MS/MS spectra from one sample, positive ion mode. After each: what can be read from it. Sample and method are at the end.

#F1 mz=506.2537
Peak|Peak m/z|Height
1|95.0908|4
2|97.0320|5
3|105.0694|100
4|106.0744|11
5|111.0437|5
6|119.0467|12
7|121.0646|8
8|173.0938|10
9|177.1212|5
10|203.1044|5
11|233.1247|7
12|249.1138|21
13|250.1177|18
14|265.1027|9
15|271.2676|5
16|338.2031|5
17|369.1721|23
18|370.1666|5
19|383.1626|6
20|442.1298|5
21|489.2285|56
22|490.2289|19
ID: The ion is C30H36NO6+. Estimated probability 0.93. RT 6.9 min.
Peaks:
105.0694 = C8H9+
111.0437 = C6H7O2+
121.0646 = C8H9O+
265.1027 = C21H13+
370.1666 = C21H24NO5+
489.2285 = C30H33O6+

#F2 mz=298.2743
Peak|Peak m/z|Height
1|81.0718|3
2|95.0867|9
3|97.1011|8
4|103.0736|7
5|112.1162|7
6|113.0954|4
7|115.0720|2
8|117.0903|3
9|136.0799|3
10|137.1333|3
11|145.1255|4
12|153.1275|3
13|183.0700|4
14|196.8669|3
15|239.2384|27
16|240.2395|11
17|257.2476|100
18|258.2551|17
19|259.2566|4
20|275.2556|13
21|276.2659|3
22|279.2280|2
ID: The ion is C18H36NO2+. Estimated probability 0.95. RT 7.5 min.
Peaks:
95.0867 = C7H11+
97.1011 = C7H13+
113.0954 = C7H13O+
239.2384 = C16H31O+
257.2476 = C16H33O2+

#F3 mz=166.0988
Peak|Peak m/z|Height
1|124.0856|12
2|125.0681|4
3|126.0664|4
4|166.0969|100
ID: Likely formula C8H11N3O ([M+H]+, ion C8H12N3O+). Class: Organonitrogen compounds. Estimated probability 0.99. RT 7.9 min.
Chance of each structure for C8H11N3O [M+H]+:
N-(4,6-dimethylpyrimidin-2-yl)acetamide, CC(=O)Nc1nc(C)cc(C)n1: 0.05
CC(=O)Nc1cnc(C)nc1C (in silico): 0.05
other: 0.90
Peaks:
124.0856 = C6H10N3+
126.0664 = C5H8N3O+
166.0969 = C8H12N3O+ (precursor)

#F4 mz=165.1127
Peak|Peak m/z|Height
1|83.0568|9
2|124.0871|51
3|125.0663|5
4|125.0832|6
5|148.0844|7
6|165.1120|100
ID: The ion is C8H13N4+. Estimated probability 1.00. RT 8.8 min.
Peaks:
124.0871 = C6H10N3+
125.0832 = C5H9N4+
165.1120 = C8H13N4+ (precursor)

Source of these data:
Organism: Homo sapiens
Instrument: maXis
Preparation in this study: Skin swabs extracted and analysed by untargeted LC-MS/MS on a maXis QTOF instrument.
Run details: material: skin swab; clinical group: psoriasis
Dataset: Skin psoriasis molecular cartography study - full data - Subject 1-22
Keywords: Skin, Psoriasis
Accession: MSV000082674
